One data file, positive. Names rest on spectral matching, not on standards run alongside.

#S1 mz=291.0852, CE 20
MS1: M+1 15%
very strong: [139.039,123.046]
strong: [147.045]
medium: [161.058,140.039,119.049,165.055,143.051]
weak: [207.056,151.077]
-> C15H14O6, seen as [M+H]+. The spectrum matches epicatechin, C1(c2ccc(O)c(O)c2)Oc2cc(O)cc(O)c2CC1O (MSI level 2). No standard was run, so an isomer is possible. Compound class: Phenylpropanoids and polyketides / Flavonoids. Retention time: 15 s.
Peaks:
  119.049 = C8H7O+
  139.039 = C7H7O3+
  165.055 = C9H9O3+

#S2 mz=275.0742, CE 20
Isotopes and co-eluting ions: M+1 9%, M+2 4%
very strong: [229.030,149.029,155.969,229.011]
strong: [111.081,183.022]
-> Not annotated. Retention time: 17 s.

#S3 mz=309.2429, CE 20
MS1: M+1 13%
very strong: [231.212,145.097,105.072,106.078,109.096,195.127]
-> Unassigned. Retention time: 54 s.

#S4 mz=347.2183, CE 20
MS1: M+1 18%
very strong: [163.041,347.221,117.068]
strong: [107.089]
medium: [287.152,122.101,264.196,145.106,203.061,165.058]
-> No confident match or formula. Retention time: 60 s.

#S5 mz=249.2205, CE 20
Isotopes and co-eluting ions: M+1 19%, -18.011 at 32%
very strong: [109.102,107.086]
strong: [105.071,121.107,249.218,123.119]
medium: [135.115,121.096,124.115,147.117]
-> Composition C17H29O+; not identified further. Retention time: 70 s.
Possible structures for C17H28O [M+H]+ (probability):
  7% CC1CC2CCC1(CC1CCCCC1=O)C2(C)C
  7% CC1CC(C2CC3CCC2(C)C3(C)C)CCC1=O
  4% 5-(2-hydroxyethyl)isolongifol-5-ene, CC1(C)C2=C(CCO)CCC(C)(C)C23CCC1C3
  4% CC1CC(C2CC3CC2C(C)C3(C)C)CCC1=O
  78% none of these
Peaks:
  105.071 = C8H9+
  107.086 = C8H11+
  109.102 = C8H13+
  147.117 = C11H15+

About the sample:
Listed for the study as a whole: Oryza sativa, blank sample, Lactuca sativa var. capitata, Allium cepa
Instrument: Waters Xevo G2 Q-Tof
Sample: tissue: seed; organism: Persea americana
Dataset: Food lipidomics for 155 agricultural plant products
